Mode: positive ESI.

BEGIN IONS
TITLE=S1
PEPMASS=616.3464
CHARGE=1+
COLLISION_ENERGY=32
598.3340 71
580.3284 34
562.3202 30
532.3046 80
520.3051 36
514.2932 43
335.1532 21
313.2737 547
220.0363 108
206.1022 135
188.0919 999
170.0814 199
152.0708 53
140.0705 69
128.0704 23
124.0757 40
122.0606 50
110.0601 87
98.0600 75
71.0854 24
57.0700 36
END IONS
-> Ion C27H55NO12P+, likely [M+H]+ of C27H54NO12P; structure open. Likely class: Glycerophospholipids. (p = 0.90). It comes off at 15.6 min.
Peak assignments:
- 598.3340 C27H53NO11P+ (loss of H2O)
- 532.3046 C26H47NO8P+ (loss of CH8O4)
- 514.2932 C26H45NO7P+
- 313.2737 C19H37O3+
- 220.0363 C7H11NO5P+
- 206.1022 C8H16NO5+
- 188.0919 C8H14NO4+
- 170.0814 C8H12NO3+
- 152.0708 C8H10NO2+
- 140.0705 C7H10NO2+
- 124.0757 C7H10NO+
- 122.0606 C7H8NO+
- 110.0601 C6H8NO+
- 98.0600 C5H8NO+
Ranked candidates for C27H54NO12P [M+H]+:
- CCCCCCCCCCCCCCCC(=O)OCC(O)COP(=O)(O)OCCNCC1(O)OCC(O)C(O)C1O (23%)
- CCCCCCCCCCCCCCCC(=O)OC(CO)COP(=O)(O)OCCNCC1(O)OCC(O)C(O)C1O (9%)
- something else (68%)

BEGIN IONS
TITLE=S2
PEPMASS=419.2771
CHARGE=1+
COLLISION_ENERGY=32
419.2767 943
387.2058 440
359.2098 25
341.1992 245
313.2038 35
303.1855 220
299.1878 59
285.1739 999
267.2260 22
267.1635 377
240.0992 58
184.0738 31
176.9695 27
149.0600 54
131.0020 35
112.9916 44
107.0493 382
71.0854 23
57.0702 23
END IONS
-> Unknown. It comes off at 15.5 min.

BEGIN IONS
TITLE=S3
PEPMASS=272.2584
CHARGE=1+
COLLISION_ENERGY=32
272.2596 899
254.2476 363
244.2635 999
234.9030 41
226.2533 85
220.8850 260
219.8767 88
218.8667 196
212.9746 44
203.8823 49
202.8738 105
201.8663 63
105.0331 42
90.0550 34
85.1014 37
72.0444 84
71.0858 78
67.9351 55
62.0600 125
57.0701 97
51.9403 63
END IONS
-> Composition C16H34NO2+; not identified further. (p = 0.95). It comes off at 15.3 min.
Peak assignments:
- 272.2596 C16H34NO2+ precursor
- 254.2476 C16H32NO+ (loss of H2O)
- 244.2635 C15H34NO+ (loss of CO)
- 226.2533 C15H32N+ (loss of CH2O2)
- 72.0444 C3H6NO+
- 71.0858 C5H11+
- 62.0600 C2H8NO+
- 57.0701 C4H9+

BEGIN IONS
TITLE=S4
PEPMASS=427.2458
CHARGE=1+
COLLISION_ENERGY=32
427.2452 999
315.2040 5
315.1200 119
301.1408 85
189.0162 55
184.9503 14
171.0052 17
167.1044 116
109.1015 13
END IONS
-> Ion C24H36NaO5+, likely [M+Na]+ of C24H36O5; structure open. Likely class: Benzene and substituted derivatives. (p = 0.98). It comes off at 15.5 min.
Peak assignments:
- 427.2452 C24H36NaO5+ precursor
- 315.1200 C16H20NaO5+
- 301.1408 C16H22NaO4+
- 189.0162 C8H6NaO4+
- 167.1044 C8H16NaO2+
- 109.1015 C8H13+
Ranked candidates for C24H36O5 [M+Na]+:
- CCCCC(CC)COC(=O)c1ccccc1C(=O)OCC(CC)CCC(C)=O (in silico) (8%)
- 2-O-octanoyl 1-O-octyl benzene-1,2-dicarboxylate, CCCCCCCCOC(=O)c1ccccc1C(=O)OC(=O)CCCCCCC (5%)
- something else (87%)

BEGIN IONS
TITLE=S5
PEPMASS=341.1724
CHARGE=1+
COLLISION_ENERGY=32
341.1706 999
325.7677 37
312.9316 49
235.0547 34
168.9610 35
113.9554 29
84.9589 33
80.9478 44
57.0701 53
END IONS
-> Not annotated. It comes off at 15.1 min.

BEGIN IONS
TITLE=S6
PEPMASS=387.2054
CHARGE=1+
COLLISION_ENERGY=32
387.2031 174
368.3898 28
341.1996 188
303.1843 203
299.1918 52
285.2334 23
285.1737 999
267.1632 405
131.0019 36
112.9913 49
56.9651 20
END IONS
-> Unknown. It comes off at 15.5 min.

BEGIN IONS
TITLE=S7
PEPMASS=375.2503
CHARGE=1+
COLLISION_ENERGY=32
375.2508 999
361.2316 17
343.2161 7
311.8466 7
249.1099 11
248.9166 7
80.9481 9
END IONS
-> Unknown. It comes off at 15.4 min.

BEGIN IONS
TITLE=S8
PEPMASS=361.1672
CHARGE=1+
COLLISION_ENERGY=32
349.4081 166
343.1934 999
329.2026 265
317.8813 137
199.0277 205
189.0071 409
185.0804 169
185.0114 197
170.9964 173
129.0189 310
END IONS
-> No confident match or formula. It comes off at 15.2 min.

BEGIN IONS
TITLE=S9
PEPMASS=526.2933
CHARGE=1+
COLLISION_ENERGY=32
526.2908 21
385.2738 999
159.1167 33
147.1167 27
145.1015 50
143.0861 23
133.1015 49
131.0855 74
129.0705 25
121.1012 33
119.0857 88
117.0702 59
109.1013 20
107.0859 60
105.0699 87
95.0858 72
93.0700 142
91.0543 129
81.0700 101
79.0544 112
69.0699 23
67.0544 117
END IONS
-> [M+H]+ of LPE 22:6, C27H44NO7P (rule-based lipid annotation). It comes off at 15.3 min.
Peak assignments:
- 526.2908 C27H45NO7P+ precursor
- 385.2738 C25H37O3+
- 145.1015 C11H13+
- 133.1015 C10H13+
- 131.0855 C10H11+
- 119.0857 C9H11+
- 117.0702 C9H9+
- 107.0859 C8H11+
- 105.0699 C8H9+
- 95.0858 C7H11+
- 93.0700 C7H9+
- 91.0543 C7H7+
- 81.0700 C6H9+
- 79.0544 C6H7+
- 67.0544 C5H7+

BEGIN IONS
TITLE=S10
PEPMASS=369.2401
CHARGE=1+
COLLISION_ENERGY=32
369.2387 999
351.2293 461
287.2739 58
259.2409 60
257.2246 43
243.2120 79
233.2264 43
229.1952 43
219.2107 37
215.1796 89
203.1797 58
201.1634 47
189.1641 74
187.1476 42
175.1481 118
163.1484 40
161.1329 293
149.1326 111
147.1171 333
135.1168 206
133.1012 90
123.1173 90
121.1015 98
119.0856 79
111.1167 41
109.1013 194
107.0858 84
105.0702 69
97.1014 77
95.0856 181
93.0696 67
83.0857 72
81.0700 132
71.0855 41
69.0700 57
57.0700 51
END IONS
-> Ion C22H34NaO3+, likely [M+Na]+ of C22H34O3; structure open. Likely class: Steroids and steroid derivatives. (p = 0.93). It comes off at 15.3 min.
Peak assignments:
- 369.2387 C22H34NaO3+ precursor
- 351.2293 C22H32NaO2+ (loss of H2O)
- 233.2264 C17H29+
- 229.1952 C17H25+
- 219.2107 C16H27+
- 215.1796 C16H23+
- 203.1797 C15H23+
- 201.1634 C15H21+
- 189.1641 C14H21+
- 187.1476 C14H19+
- 175.1481 C13H19+
- 163.1484 C12H19+
- 161.1329 C12H17+
- 149.1326 C11H17+
- 147.1171 C11H15+
- 135.1168 C10H15+
- 133.1012 C10H13+
- 123.1173 C9H15+
- 121.1015 C9H13+
- 119.0856 C9H11+
- 111.1167 C8H15+
- 109.1013 C8H13+
- 107.0858 C8H11+
- 105.0702 C8H9+
- 97.1014 C7H13+
- 95.0856 C7H11+
- 93.0696 C7H9+
- 83.0857 C6H11+
- 81.0700 C6H9+
- 71.0855 C5H11+
- 69.0700 C5H9+
- 57.0700 C4H9+
Ranked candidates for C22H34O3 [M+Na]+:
- 3Beta-Hydroxy-23,24-Bisnorchol-5-Enic Acid, CC(C(=O)O)C1CCC2C3CC=C4CC(O)CCC4(C)C3CCC12C (11%)
- Androstanolone propionate, CCC(=O)OC1CCC2C3CCC4CC(=O)CCC4(C)C3CCC12C (7%)
- COC(=O)CC1CCC2C3CC=C4CC(O)CCC4(C)C3CCC12C (5%)
- something else (77%)

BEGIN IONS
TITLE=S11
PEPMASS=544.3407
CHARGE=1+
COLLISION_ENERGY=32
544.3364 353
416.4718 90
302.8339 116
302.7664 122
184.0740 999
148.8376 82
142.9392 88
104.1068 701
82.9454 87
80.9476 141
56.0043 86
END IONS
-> Fragments are those of a lysophosphatidylcholine. Mass fits LPC 20:4, C28H50NO7P, as [M+H]+. It comes off at 15.5 min.
Peak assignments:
- 544.3364 C28H51NO7P+ precursor
- 184.0740 C5H15NO4P+
- 104.1068 C5H14NO+

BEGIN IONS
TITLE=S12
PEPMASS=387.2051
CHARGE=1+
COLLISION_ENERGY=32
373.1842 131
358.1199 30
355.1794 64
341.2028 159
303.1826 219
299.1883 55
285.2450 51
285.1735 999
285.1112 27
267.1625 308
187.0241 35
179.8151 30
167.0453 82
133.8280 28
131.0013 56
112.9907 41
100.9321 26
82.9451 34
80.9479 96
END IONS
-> Unknown. It comes off at 15.4 min.

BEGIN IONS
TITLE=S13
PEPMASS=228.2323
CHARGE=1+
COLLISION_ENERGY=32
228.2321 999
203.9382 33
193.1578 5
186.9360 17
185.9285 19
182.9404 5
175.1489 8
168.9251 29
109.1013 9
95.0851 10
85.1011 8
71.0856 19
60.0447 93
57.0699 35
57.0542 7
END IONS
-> Ion C14H30NO+, likely [M+H]+ of C14H29NO; structure open. (p = 0.98). It comes off at 15.4 min.
Peak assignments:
- 228.2321 C14H30NO+ precursor
- 109.1013 C8H13+
- 95.0851 C7H11+
- 85.1011 C6H13+
- 71.0856 C5H11+
- 60.0447 C2H6NO+
- 57.0699 C4H9+
Ranked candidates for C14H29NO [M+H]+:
- N-dodecylacetamide, CCCCCCCCCCCCNC(C)=O (33%)
- something else (67%)

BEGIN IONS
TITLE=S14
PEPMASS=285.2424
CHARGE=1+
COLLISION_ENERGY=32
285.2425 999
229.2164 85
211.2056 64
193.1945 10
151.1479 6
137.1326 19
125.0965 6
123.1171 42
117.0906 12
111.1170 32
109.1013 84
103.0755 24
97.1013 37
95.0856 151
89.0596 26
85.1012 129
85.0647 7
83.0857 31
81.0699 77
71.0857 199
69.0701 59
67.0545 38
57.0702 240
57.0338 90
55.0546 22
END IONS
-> Composition C17H33O3+; not identified further. (p = 1.00). It comes off at 15.5 min.
Peak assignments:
- 285.2425 C17H33O3+ precursor
- 229.2164 C14H29O2+ (loss of C3H4O)
- 211.2056 C14H27O+ (loss of C3H6O2)
- 193.1945 C14H25+ (loss of C3H8O3)
- 137.1326 C10H17+
- 123.1171 C9H15+
- 117.0906 C6H13O2+
- 111.1170 C8H15+
- 109.1013 C8H13+
- 103.0755 C5H11O2+
- 97.1013 C7H13+
- 95.0856 C7H11+
- 85.1012 C6H13+
- 83.0857 C6H11+
- 81.0699 C6H9+
- 71.0857 C5H11+
- 69.0701 C5H9+
- 67.0545 C5H7+
- 57.0702 C4H9+
- 57.0338 C3H5O+
- 55.0546 C4H7+

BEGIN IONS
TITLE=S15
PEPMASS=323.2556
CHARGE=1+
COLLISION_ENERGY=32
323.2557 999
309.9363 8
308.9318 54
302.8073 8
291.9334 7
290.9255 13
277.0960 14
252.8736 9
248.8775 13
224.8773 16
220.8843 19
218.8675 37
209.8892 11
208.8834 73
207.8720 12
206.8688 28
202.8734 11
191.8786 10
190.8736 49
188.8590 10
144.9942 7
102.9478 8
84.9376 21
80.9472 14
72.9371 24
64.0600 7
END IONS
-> Unknown. It comes off at 15.4 min.

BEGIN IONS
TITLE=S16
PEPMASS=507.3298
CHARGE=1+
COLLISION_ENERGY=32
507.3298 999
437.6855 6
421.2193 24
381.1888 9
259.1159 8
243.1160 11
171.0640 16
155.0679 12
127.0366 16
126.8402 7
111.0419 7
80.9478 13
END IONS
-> Ion C27H48NaO7+, likely [M+Na]+ of C27H48O7; structure open. Likely class: Benzene and substituted derivatives. (p = 0.94). It comes off at 15.5 min.
Peak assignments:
- 507.3298 C27H48NaO7+ precursor
- 421.2193 C21H34NaO7+ (loss of C6H14)
- 381.1888 C18H30NaO7+
- 259.1159 C10H20NaO6+
- 155.0679 C6H12NaO3+
- 127.0366 C4H8NaO3+
- 111.0419 C4H8NaO2+
Ranked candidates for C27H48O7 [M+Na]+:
- CCCCCCC(C)(C)c1ccc(OCCOCCOCCOCCOCCOCCO)cc1 (48%)
- CCC(C)(C)CC(C)(C)c1ccc(OCCOCCOCCOCCOCCOCCO)cc1 (in silico) (3%)
- something else (49%)

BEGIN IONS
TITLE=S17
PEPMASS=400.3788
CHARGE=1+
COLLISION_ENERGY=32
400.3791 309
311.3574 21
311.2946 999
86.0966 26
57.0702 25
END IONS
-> Ion C24H50NO3+, likely [M]+ of C24H50NO3; structure open. (p = 0.83). It comes off at 15.2 min.
Peak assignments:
- 400.3791 C24H50NO3+ precursor
- 311.2946 C20H39O2+ (loss of C4H11NO)
Ranked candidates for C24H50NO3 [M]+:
- 2-hydroxyethyl-dimethyl-(2-octadecanoyloxyethyl)azanium, CCCCCCCCCCCCCCCCCC(=O)OCC[N+](C)(C)CCO (49%)
- something else (51%)

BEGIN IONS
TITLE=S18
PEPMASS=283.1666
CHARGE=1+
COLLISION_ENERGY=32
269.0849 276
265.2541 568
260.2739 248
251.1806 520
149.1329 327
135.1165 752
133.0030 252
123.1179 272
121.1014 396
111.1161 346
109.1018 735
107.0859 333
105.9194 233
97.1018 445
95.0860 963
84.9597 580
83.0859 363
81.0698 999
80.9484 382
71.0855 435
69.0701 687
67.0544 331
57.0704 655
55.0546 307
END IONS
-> Composition C17H24NaO2+; not identified further. This ion alone may not settle the call. (p = 0.93). It comes off at 15.1 min.
Peak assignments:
- 149.1329 C11H17+
- 135.1165 C10H15+
- 123.1179 C9H15+
- 121.1014 C9H13+
- 111.1161 C8H15+
- 109.1018 C8H13+
- 107.0859 C8H11+
- 97.1018 C7H13+
- 95.0860 C7H11+
- 83.0859 C6H11+
- 81.0698 C6H9+
- 71.0855 C5H11+
- 69.0701 C5H9+
- 67.0544 C5H7+
- 57.0704 C4H9+
- 55.0546 C4H7+

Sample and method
Organism: Homo sapiens
MS platform: Thermo Q Exactive HF-X Orbitrap
Study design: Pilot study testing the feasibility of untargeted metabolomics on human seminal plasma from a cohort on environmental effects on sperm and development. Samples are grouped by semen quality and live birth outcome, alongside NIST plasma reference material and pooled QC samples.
Sample metadata: clinical group: low semen quality; birth outcome: Not-live birth; material: seminal plasma; seminal quality: LSQ; chromatography: Reversed phase; Acquity UPLC HSS T3 C18 (100 x 2.1mm, 1.8um)
Project: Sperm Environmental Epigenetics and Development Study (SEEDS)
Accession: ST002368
